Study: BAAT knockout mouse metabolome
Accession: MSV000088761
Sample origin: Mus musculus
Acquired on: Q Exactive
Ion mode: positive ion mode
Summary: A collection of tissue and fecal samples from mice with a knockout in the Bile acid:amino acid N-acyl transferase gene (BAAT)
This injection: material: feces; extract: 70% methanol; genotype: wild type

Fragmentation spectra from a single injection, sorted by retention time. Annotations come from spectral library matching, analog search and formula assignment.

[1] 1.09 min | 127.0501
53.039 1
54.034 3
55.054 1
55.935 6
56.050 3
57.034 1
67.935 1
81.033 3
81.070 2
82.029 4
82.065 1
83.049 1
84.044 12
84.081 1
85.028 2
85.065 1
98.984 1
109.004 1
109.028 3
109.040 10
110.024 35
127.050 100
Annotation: [M+H]+ of C5H6N2O2. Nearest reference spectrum Thymine, Cc1cnc(O)nc1O; the fit is partial, so an isomer is as likely. Class: Organoheterocyclic compounds / Diazines.
Annotated peaks: 54.034 C3H4N+ (C2H3NO2 lost); 56.050 C3H6N+ (C2HNO2 lost); 82.029 C4H4NO+ (CH3NO lost); 84.044 C4H6NO+ (HNCO lost); 109.040 C5H5N2O+ (H2O lost); 110.024 C5H4NO2+ (NH3 lost); 127.050 C5H7N2O2+ precursor

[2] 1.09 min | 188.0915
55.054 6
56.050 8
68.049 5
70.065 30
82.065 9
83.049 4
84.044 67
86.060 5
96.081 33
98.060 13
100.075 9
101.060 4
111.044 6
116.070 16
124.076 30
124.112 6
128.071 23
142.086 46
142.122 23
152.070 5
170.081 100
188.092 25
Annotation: Ion C8H14NO4+, likely [M+H]+ of C8H13NO4; structure open.
Annotated peaks: 55.054 C4H7+ (C4H7NO4 lost); 56.050 C3H6N+ (C5H8O4 lost); 68.049 C4H6N+ (C4H8O4 lost); 70.065 C4H8N+ (C4H6O4 lost); 82.065 C5H8N+ (C3H6O4 lost); 83.049 C5H7O+ (C3H7NO3 lost); 84.044 C4H6NO+ (C4H8O3 lost); 86.060 C4H8NO+ (C4H6O3 lost); 96.081 C6H10N+ (C2H4O4 lost); 98.060 C5H8NO+ (C3H6O3 lost); 100.075 C5H10NO+ (C3H4O3 lost); 101.060 C5H9O2+ (C3H5NO2 lost); 111.044 C6H7O2+ (C2H7NO2 lost); 116.070 C5H10NO2+ (C3H4O2 lost); 124.076 C7H10NO+ (CH2O2 + H2O lost); 128.071 C6H10NO2+ (C2H4O2 lost); 142.086 C7H12NO2+ (CH2O2 lost); 152.070 C8H10NO2+ (2 H2O lost); 170.081 C8H12NO3+ (H2O lost); 188.092 C8H14NO4+ precursor

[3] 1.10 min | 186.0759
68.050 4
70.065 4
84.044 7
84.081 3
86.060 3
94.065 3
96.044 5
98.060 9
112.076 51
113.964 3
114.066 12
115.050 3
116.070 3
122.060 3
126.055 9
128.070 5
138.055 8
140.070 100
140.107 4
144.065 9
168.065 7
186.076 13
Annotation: Composition C8H12NO4+; not identified further.
Annotated peaks: 68.050 C4H6N+ (C4H6O4 lost); 70.065 C4H8N+ (C4H4O4 lost); 84.044 C4H6NO+ (C4H6O3 lost); 96.044 C5H6NO+ (C3H6O3 lost); 98.060 C5H8NO+ (C3H4O3 lost); 112.076 C6H10NO+ (C2H2O3 lost); 126.055 C6H8NO2+ (C2H4O2 lost); 128.070 C6H10NO2+ (C2H2O2 lost); 138.055 C7H8NO2+ (CH4O2 lost); 140.070 C7H10NO2+ (CH2O2 lost); 144.065 C6H10NO3+ (C2H2O lost); 168.065 C8H10NO3+ (H2O lost); 186.076 C8H12NO4+ precursor

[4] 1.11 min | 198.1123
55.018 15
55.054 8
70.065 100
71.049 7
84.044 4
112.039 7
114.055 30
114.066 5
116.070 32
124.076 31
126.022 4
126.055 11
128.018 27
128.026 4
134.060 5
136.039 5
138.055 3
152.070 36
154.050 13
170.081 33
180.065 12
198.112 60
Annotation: Composition C10H16NO3+; not identified further.
Annotated peaks: 55.018 C3H3O+ (C7H13NO2 lost); 55.054 C4H7+ (C6H9NO3 lost); 70.065 C4H8N+ (C6H8O3 lost); 71.049 C4H7O+ (C6H9NO2 lost); 112.039 C5H6NO2+ (C5H10O lost); 114.055 C5H8NO2+ (C5H8O lost); 116.070 C5H10NO2+ (C5H6O lost); 124.076 C7H10NO+ (C3H6O2 lost); 126.055 C6H8NO2+ (C4H8O lost); 134.060 C8H8NO+ (C2H8O2 lost); 136.039 C7H6NO2+ (C3H10O lost); 152.070 C8H10NO2+ (C2H6O lost); 154.050 C7H8NO3+ (C3H8 lost); 170.081 C8H12NO3+ (C2H4 lost); 198.112 C10H16NO3+ precursor

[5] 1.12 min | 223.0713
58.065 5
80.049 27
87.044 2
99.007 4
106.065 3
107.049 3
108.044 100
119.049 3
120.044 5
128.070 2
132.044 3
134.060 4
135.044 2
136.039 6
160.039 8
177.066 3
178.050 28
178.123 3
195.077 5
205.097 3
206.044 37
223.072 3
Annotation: Ion formula probably C10H11N2O4+.
Annotated peaks: 80.049 C5H6N+ (C5H5NO4 lost); 108.044 C6H6NO+ (C4H5NO3 lost); 120.044 C7H6NO+ (C3H5NO3 lost); 134.060 C8H8NO+ (C2H3NO3 lost); 136.039 C7H6NO2+ (C3H5NO2 lost); 160.039 C9H6NO2+ (CH5NO2 lost); 178.050 C9H8NO3+ (CH3NO lost); 195.077 C9H11N2O3+ (CO lost); 206.044 C10H8NO4+ (NH3 lost); 223.072 C10H11N2O4+ precursor

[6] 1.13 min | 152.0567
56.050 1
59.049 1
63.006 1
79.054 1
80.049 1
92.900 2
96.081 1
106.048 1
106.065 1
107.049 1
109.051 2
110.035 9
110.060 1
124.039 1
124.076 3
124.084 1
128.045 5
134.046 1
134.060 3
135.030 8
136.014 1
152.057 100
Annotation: Composition C5H6N5O+; not identified further.
Annotated peaks: 56.050 C3H6N+ (C2N4O lost); 109.051 C4H5N4+ (HNCO lost); 110.035 C4H4N3O+ (CH2N2 lost); 134.046 C5H4N5+ (H2O lost); 135.030 C5H3N4O+ (NH3 lost); 152.057 C5H6N5O+ precursor

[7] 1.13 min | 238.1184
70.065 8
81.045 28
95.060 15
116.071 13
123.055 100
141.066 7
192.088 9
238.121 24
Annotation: Ion C11H16N3O3+, likely [M+H]+ of C11H15N3O3; structure open. Class: Carboxylic acids and derivatives.
Chance of each structure for C11H15N3O3 [M+H]+: 0.21 O=C(O)C1CCCN1C(=O)CCc1c[nH]cn1 (in silico); 0.79 something else
Annotated peaks: 70.065 C4H8N+ (C7H8N2O3 lost); 81.045 C4H5N2+ (C7H11NO3 lost); 95.060 C5H7N2+ (C6H9NO3 lost); 116.071 C5H10NO2+ (C6H6N2O lost); 123.055 C6H7N2O+ (C5H9NO2 lost); 141.066 C6H9N2O2+ (C5H7NO lost); 238.121 C11H16N3O3+ precursor

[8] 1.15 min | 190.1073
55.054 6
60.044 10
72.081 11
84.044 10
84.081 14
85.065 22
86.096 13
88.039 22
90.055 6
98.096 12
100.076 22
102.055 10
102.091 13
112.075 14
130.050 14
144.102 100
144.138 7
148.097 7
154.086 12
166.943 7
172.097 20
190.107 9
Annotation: Composition C8H16NO4+; not identified further. Class: Carboxylic acids and derivatives.
Annotated peaks: 55.054 C4H7+ (C4H9NO4 lost); 60.044 C2H6NO+ (C6H10O3 lost); 72.081 C4H10N+ (C4H6O4 lost); 84.044 C4H6NO+ (C4H10O3 lost); 84.081 C5H10N+ (C3H6O4 lost); 85.065 C5H9O+ (C3H7NO3 lost); 86.096 C5H12N+ (C3H4O4 lost); 88.039 C3H6NO2+ (C5H10O2 lost); 90.055 C3H8NO2+ (C5H8O2 lost); 98.096 C6H12N+ (C2H4O4 lost); 100.076 C5H10NO+ (C3H6O3 lost); 102.055 C4H8NO2+ (C4H8O2 lost); 102.091 C5H12NO+ (C3H4O3 lost); 112.075 C6H10NO+ (C2H6O3 lost); 130.050 C5H8NO3+ (C3H8O lost); 144.102 C7H14NO2+ (CH2O2 lost); 148.097 C6H14NO3+ (C2H2O lost); 154.086 C8H12NO2+ (2 H2O lost); 172.097 C8H14NO3+ (H2O lost); 190.107 C8H16NO4+ precursor

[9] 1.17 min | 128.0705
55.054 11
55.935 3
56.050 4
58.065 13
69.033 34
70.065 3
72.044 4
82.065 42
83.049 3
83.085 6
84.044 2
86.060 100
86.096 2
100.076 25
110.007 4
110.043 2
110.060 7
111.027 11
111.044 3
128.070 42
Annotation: Level 3: related to the [M+H-H2O]+ ion of 5-aminolevulinic acid, NCC(=O)CCC(=O)O, with +CH2 (+14.0157 Da). (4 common, 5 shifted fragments) That gives C6H10NO2+. Likely change: one more CH2 (methylated form or homolog). The link is tentative.
Annotated peaks: 56.050 C3H6N+ (C3H4O2 lost); 58.065 C3H8N+ (C3H2O2 lost); 69.033 C4H5O+ (C2H5NO lost); 70.065 C4H8N+ (C2H2O2 lost); 72.044 C3H6NO+ (C3H4O lost); 82.065 C5H8N+ (CH2O2 lost); 83.049 C5H7O+ (CH3NO lost); 84.044 C4H6NO+ (C2H4O lost); 86.060 C4H8NO+ (C2H2O lost); 100.076 C5H10NO+ (CO lost); 110.060 C6H8NO+ (H2O lost); 111.044 C6H7O2+ (NH3 lost); 128.070 C6H10NO2+ precursor

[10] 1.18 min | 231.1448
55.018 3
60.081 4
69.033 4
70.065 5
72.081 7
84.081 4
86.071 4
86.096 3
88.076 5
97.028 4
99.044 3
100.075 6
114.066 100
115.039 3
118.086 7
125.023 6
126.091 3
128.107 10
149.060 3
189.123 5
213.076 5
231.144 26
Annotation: Ion C9H19N4O3+, likely [M+H]+ of C9H18N4O3; structure open. Class: Carboxylic acids and derivatives.
Chance of each structure for C9H18N4O3 [M+H]+: 0.30 CC(C)C(NC(=O)CN(C)C(=N)N)C(=O)O; 0.07 CC(NC(=N)N)C(=O)NC(C(=O)O)C(C)C (in silico); 0.63 something else
Annotated peaks: 60.081 C3H10N+ (C6H9N3O3 lost); 70.065 C4H8N+ (C5H11N3O3 lost); 72.081 C4H10N+ (C5H9N3O3 lost); 88.076 C4H10NO+ (C5H9N3O2 lost); 97.028 C5H5O2+ (C4H14N4O lost); 100.075 C5H10NO+ (C4H9N3O2 lost); 114.066 C4H8N3O+ (C5H11NO2 lost); 118.086 C5H12NO2+ (C4H7N3O lost); 125.023 C6H5O3+ (C3H14N4 lost); 128.107 C7H14NO+ (C2H5N3O2 lost); 189.123 C8H17N2O3+ (CH2N2 lost); 231.144 C9H19N4O3+ precursor

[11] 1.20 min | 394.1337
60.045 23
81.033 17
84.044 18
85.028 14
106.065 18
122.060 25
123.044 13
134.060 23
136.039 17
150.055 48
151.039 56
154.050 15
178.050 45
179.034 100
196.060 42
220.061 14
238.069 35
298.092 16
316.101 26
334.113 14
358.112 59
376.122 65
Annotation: Composition C15H24NO11+; not identified further.
Annotated peaks: 60.045 C2H6NO+; 81.033 C5H5O+; 84.044 C4H6NO+; 85.028 C4H5O2+; 106.065 C7H8N+; 122.060 C7H8NO+; 123.044 C7H7O2+; 134.060 C8H8NO+; 136.039 C7H6NO2+; 150.055 C8H8NO2+; 151.039 C8H7O3+; 154.050 C7H8NO3+; 178.050 C9H8NO3+; 179.034 C9H7O4+; 196.060 C9H10NO4+ (C6H14O7 lost); 298.092 C13H16NO7+ (C2H8O4 lost); 316.101 C13H18NO8+ (C2H6O3 lost); 334.113 C13H20NO9+ (C2H4O2 lost); 358.112 C15H20NO9+ (2 H2O lost); 376.122 C15H22NO10+ (H2O lost)

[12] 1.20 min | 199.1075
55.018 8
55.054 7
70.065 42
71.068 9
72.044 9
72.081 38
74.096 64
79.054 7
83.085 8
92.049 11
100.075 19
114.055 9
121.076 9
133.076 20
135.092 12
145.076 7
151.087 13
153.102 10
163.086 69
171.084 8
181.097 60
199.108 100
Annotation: Ion C9H15N2O3+, likely [M+H]+ of C9H14N2O3; structure open.
Chance of each structure for C9H14N2O3 [M+H]+: 0.19 2-Methyl-3-(2',3',4'-trihydroxybutyl)pyrazine, Cc1nccnc1CC(O)C(O)CO; 0.04 OCCc1cnc(CCO)c(CO)n1 (in silico); 0.03 4-(6-methylpyrazin-2-yl)butane-1,2,3-triol, Cc1cncc(CC(O)C(O)CO)n1; 0.74 something else
Annotated peaks: 55.018 C3H3O+ (C6H12N2O2 lost); 55.054 C4H7+ (C5H8N2O3 lost); 70.065 C4H8N+ (C5H7NO3 lost); 72.044 C3H6NO+ (C6H9NO2 lost); 72.081 C4H10N+ (C5H5NO3 lost); 74.096 C4H12N+ (C5H3NO3 lost); 79.054 C6H7+ (C3H8N2O3 lost); 83.085 C6H11+ (C3H4N2O3 lost); 92.049 C6H6N+ (C3H9NO3 lost); 100.075 C5H10NO+ (C4H5NO2 lost); 114.055 C5H8NO2+ (C4H7NO lost); 121.076 C7H9N2+ (C2H6O3 lost); 133.076 C8H9N2+ (CH6O3 lost); 135.092 C8H11N2+ (CH2O2 + H2O lost); 145.076 C9H9N2+ (3 H2O lost); 151.087 C8H11N2O+ (CH4O2 lost); 153.102 C8H13N2O+ (CH2O2 lost); 163.086 C9H11N2O+ (2 H2O lost); 181.097 C9H13N2O2+ (H2O lost); 199.108 C9H15N2O3+ precursor

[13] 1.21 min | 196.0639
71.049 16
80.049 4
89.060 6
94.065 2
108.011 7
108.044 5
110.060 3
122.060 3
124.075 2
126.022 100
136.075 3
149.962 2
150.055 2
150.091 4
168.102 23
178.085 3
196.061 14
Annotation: Ion C6H14NO4S+, likely [M+H]+ of C6H13NO4S; structure open.
Chance of each structure for C6H13NO4S [M+H]+: 0.21 2-(butanoylamino)ethanesulfonic acid, CCCC(=O)NCCS(=O)(=O)O (in silico); 0.79 something else
Annotated peaks: 71.049 C4H7O+ (C2H7NO3S lost); 89.060 C4H9O2+ (C2H5NO2S lost); 108.011 C2H6NO2S+ (C4H8O2 lost); 108.044 C6H6NO+ (H8O3S lost); 126.022 C2H8NO3S+ (C4H6O lost)

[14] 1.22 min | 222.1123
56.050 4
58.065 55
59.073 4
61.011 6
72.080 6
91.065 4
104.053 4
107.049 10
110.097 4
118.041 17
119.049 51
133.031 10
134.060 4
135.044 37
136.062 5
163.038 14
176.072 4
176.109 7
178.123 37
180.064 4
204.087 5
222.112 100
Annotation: Composition C12H16NO3+; not identified further.
Annotated peaks: 56.050 C3H6N+ (C9H10O3 lost); 58.065 C3H8N+ (C9H8O3 lost); 72.080 C4H10N+ (C8H6O3 lost); 107.049 C7H7O+ (C5H9NO2 lost); 110.097 C7H12N+ (C5H4O3 lost); 118.041 C8H6O+•; 119.049 C8H7O+ (C4H9NO2 lost); 134.060 C8H8NO+ (C4H8O2 lost); 135.044 C8H7O2+ (C4H9NO lost); 163.038 C9H7O3+ (C3H9N lost); 178.123 C11H16NO+ (CO2 lost); 180.064 C9H10NO3+ (C3H6 lost); 222.112 C12H16NO3+ precursor

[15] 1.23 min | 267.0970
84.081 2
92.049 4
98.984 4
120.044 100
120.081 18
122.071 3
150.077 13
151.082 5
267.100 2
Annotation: Best structure, with high confidence: Aminobenzoyl-glutamate, Nc1ccc(C(=O)NC(CCC(=O)O)C(=O)O)cc1 (C12H14N2O5, [M+H]+). Class: Carboxylic acids and derivatives.
Chance of each structure for C12H14N2O5 [M+H]+: 0.98 Aminobenzoyl-glutamate, Nc1ccc(C(=O)NC(CCC(=O)O)C(=O)O)cc1; 0.02 something else
Annotated peaks: 92.049 C6H6N+ (piece *c1ccc(N)cc1); 120.044 C7H6NO+ (piece *C(=O)c1ccc(N)cc1); 120.081 C8H10N+ (C4H5NO5 lost); 267.100 C12H15N2O5+ precursor

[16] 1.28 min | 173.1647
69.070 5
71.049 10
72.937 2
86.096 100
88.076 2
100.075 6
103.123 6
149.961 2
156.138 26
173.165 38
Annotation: Ion C9H21N2O+, likely [M+H]+ of C9H20N2O; structure open.
Chance of each structure for C9H20N2O [M+H]+: 0.11 N-(5-aminopentyl)butanamide, CCCC(=O)NCCCCCN (in silico); 0.05 N-(5-aminopentyl)-2-methylpropanamide, CC(C)C(=O)NCCCCCN; 0.84 something else
Annotated peaks: 69.070 C5H9+ (C4H12N2O lost); 71.049 C4H7O+ (C5H14N2 lost); 86.096 C5H12N+ (C4H9NO lost); 100.075 C5H10NO+ (C4H11N lost); 103.123 C5H15N2+ (C4H6O lost); 156.138 C9H18NO+ (NH3 lost); 173.165 C9H21N2O+ precursor

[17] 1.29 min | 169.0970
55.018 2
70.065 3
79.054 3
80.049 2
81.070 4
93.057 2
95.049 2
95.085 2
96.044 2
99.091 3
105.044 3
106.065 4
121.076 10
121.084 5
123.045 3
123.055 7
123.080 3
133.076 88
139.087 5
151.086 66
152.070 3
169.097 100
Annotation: Composition C8H13N2O2+; not identified further.
Annotated peaks: 81.070 C6H9+ (C2H4N2O2 lost); 106.065 C7H8N+ (CH5NO2 lost); 121.076 C7H9N2+ (CH4O2 lost); 123.055 C6H7N2O+ (C2H6O lost); 133.076 C8H9N2+ (2 H2O lost); 139.087 C7H11N2O+ (CH2O lost); 151.086 C8H11N2O+ (H2O lost); 169.097 C8H13N2O2+ precursor

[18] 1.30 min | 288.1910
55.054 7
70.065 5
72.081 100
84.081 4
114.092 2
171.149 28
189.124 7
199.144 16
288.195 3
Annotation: Ion C13H26N3O4+, likely [M+H]+ of C13H25N3O4; structure open. Class: Polypeptides.
Chance of each structure for C13H25N3O4 [M+H]+: 0.27 Val-Val-Ala, CC(NC(=O)C(NC(=O)C(N)C(C)C)C(C)C)C(=O)O; 0.07 Val-Ala-Val, CC(NC(=O)C(N)C(C)C)C(=O)NC(C(=O)O)C(C)C; 0.66 something else
Annotated peaks: 55.054 C4H7+; 70.065 C4H8N+; 72.081 C4H10N+; 171.149 C9H19N2O+ (C4H7NO3 lost); 189.124 C8H17N2O3+ (C5H9NO lost); 199.144 C10H19N2O2+ (C3H7NO2 lost)

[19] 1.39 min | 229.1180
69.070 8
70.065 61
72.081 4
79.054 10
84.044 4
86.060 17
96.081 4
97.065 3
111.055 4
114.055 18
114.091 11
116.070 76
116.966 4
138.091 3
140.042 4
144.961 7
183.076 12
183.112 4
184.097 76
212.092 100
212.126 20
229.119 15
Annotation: Ion C10H17N2O4+, likely [M+H]+ of C10H16N2O4; structure open.
Chance of each structure for C10H16N2O4 [M+H]+: 0.21 NC(=O)CCCC(=O)N1CCCC1C(=O)O (in silico); 0.79 something else
Annotated peaks: 69.070 C5H9+ (C5H8N2O4 lost); 70.065 C4H8N+ (C6H9NO4 lost); 79.054 C6H7+ (C4H10N2O4 lost); 84.044 C4H6NO+ (C6H11NO3 lost); 86.060 C4H8NO+ (C6H9NO3 lost); 96.081 C6H10N+ (C4H7NO4 lost); 111.055 C5H7N2O+ (C5H10O3 lost); 114.055 C5H8NO2+ (C5H9NO2 lost); 114.091 C6H12NO+ (C4H5NO3 lost); 116.070 C5H10NO2+ (C5H7NO2 lost); 183.076 C8H11N2O3+ (C2H6O lost); 184.097 C9H14NO3+ (CH3NO lost); 212.092 C10H14NO4+ (NH3 lost); 229.119 C10H17N2O4+ precursor

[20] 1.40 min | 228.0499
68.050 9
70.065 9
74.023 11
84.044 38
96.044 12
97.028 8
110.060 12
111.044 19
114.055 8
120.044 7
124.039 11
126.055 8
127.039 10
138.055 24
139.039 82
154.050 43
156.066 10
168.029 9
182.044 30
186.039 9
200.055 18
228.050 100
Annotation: Composition C9H10NO6+; not identified further. Class: Carboxylic acids and derivatives.
Annotated peaks: 68.050 C4H6N+ (C5H4O6 lost); 74.023 C2H4NO2+ (C7H6O4 lost); 84.044 C4H6NO+ (C5H4O5 lost); 96.044 C5H6NO+ (C4H4O5 lost); 97.028 C5H5O2+ (C4H5NO4 lost); 110.060 C6H8NO+ (C3H2O5 lost); 111.044 C6H7O2+ (C3H3NO4 lost); 114.055 C5H8NO2+ (C4H2O4 lost); 120.044 C7H6NO+ (C2H4O5 lost); 124.039 C6H6NO2+ (C3H4O4 lost); 126.055 C6H8NO2+ (C3H2O4 lost); 127.039 C6H7O3+ (C3H3NO3 lost); 138.055 C7H8NO2+ (C2H2O4 lost); 139.039 C7H7O3+ (C2H3NO3 lost); 154.050 C7H8NO3+ (C2H2O3 lost); 156.066 C7H10NO3+ (C2O3 lost); 168.029 C7H6NO4+ (C2H4O2 lost); 182.044 C8H8NO4+ (CH2O2 lost); 186.039 C7H8NO5+ (C2H2O lost); 200.055 C8H10NO5+ (CO lost); 228.050 C9H10NO6+ precursor

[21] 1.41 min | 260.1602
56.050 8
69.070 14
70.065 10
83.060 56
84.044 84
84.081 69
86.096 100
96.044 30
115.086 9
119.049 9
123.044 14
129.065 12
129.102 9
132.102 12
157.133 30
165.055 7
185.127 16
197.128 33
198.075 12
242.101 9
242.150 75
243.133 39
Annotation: Ion C11H22N3O4+, likely [M+H]+ of C11H21N3O4; structure open. Class: Carboxylic acids and derivatives.
Chance of each structure for C11H21N3O4 [M+H]+: 0.15 Gln-Ile, CCC(C)C(NC(=O)C(N)CCC(N)=O)C(=O)O; 0.04 Gln-Leu, CC(C)CC(NC(=O)C(N)CCC(N)=O)C(=O)O; 0.81 something else
Annotated peaks: 56.050 C3H6N+; 69.070 C5H9+ (C6H13N3O4 lost); 70.065 C4H8N+ (C7H14N2O4 lost); 83.060 C4H7N2+ (C7H15NO4 lost); 84.044 C4H6NO+ (C7H16N2O3 lost); 84.081 C5H10N+ (C6H12N2O4 lost); 86.096 C5H12N+ (C6H10N2O4 lost); 96.044 C5H6NO+ (C6H16N2O3 lost); 115.086 C5H11N2O+ (C6H11NO3 lost); 119.049 C8H7O+ (C3H15N3O3 lost); 123.044 C7H7O2+ (C4H15N3O2 lost); 129.065 C5H9N2O2+ (C6H13NO2 lost); 129.102 C6H13N2O+ (C5H9NO3 lost); 132.102 C6H14NO2+ (C5H8N2O2 lost); 157.133 C8H17N2O+ (C3H5NO3 lost); 185.127 C9H17N2O2+ (C2H5NO2 lost); 197.128 C10H17N2O2+ (CH5NO2 lost); 242.150 C11H20N3O3+ (H2O lost); 243.133 C11H19N2O4+ (NH3 lost)

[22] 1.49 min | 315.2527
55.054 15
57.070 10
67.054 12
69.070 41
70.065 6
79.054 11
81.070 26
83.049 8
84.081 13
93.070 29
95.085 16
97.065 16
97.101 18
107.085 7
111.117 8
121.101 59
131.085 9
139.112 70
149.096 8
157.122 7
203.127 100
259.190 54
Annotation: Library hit: Dibutyl sebacate; C18H34O4; [M+H]+; CCCCOC(=O)CCCCCCCCC(=O)OCCCC.
Annotated peaks: 55.054 C4H7+; 57.070 C4H9+ (piece *CCCC); 67.054 C5H7+; 69.070 C5H9+; 79.054 C6H7+; 81.070 C6H9+; 83.049 C5H7O+; 93.070 C7H9+; 95.085 C7H11+; 97.065 C6H9O+; 97.101 C7H13+; 107.085 C8H11+; 111.117 C8H15+; 121.101 C9H13+ (C9H22O4 lost); 131.085 C10H11+ (C8H24O4 lost); 139.112 C9H15O+ (C9H20O3 lost); 149.096 C10H13O+ (C8H22O3 lost); 157.122 C9H17O2+ (piece *CCCCC(=O)OCCCC); 203.127 C10H19O4+ (C8H16 lost); 259.190 C14H27O4+ (piece *OC(=O)CCCCCCCCC(=O)OCCCC)

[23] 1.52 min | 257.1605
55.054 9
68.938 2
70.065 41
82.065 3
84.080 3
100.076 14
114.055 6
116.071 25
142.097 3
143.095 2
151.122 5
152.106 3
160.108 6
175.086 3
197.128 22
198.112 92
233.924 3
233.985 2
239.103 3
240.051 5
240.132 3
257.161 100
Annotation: Ion C11H21N4O3+, likely [M+H]+ of C11H20N4O3; structure open. Class: Carboxylic acids and derivatives.
Chance of each structure for C11H20N4O3 [M+H]+: 0.20 N=C(N)NCCCCC(=O)N1CCCC1C(=O)O (in silico); 0.80 something else
Annotated peaks: 55.054 C4H7+; 70.065 C4H8N+ (C7H13N3O3 lost); 100.076 C5H10NO+ (C6H11N3O2 lost); 114.055 C5H8NO2+ (C6H13N3O lost); 116.071 C5H10NO2+ (C6H11N3O lost); 151.122 C9H15N2+ (C2H6N2O3 lost); 160.108 C6H14N3O2+ (C5H7NO lost); 197.128 C10H17N2O2+ (CH4N2O lost); 198.112 C10H16NO3+ (CH5N3 lost); 257.161 C11H21N4O3+ precursor

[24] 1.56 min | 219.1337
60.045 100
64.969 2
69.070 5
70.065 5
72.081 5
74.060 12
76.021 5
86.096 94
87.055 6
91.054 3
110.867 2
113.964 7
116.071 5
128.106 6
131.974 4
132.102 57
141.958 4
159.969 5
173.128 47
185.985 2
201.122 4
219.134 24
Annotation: Serylleucine, C9H18N2O4, [M+H]+, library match (level 2). SMILES CC(C)CC(NC(=O)C(N)CO)C(=O)O The isomer Ser-Ile (CCC(C)C(NC(=O)C(N)CO)C(=O)O) fits about as well. (Organic acids and derivatives > Carboxylic acids and derivatives).
Annotated peaks: 60.045 C2H6NO+ (C7H13NO3 lost); 69.070 C5H9+ (C4H10N2O4 lost); 70.065 C4H8N+ (C5H11NO4 lost); 72.081 C4H10N+ (C5H9NO4 lost); 74.060 C3H8NO+ (C6H11NO3 lost); 86.096 C5H12N+ (C4H7NO4 lost); 87.055 C3H7N2O+ (C6H12O3 lost); 128.106 C7H14NO+ (C2H5NO3 lost); 132.102 C6H14NO2+ (C3H5NO2 lost); 173.128 C8H17N2O2+ (CH2O2 lost); 201.122 C9H17N2O3+ (H2O lost); 219.134 C9H19N2O4+ precursor

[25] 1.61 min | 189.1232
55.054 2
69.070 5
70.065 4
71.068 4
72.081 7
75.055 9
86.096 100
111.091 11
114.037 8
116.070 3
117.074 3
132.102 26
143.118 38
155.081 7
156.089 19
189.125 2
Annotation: Ion C8H17N2O3+, likely [M+H]+ of C8H16N2O3; structure open. Class: Carboxylic acids and derivatives.
Chance of each structure for C8H16N2O3 [M+H]+: 0.15 Gly-Ile, CCC(C)C(NC(=O)CN)C(=O)O; 0.12 Gly-Leu, CC(C)CC(NC(=O)CN)C(=O)O; 0.73 something else
Annotated peaks: 69.070 C5H9+ (C3H8N2O3 lost); 70.065 C4H8N+ (C4H9NO3 lost); 72.081 C4H10N+ (C4H7NO3 lost); 75.055 C2H7N2O+ (C6H10O2 lost); 86.096 C5H12N+ (C3H5NO3 lost); 111.091 C6H11N2+ (C2H6O3 lost); 132.102 C6H14NO2+ (C2H3NO lost); 143.118 C7H15N2O+ (CH2O2 lost); 155.081 C7H11N2O2+ (CH6O lost); 189.125 C8H17N2O3+ precursor
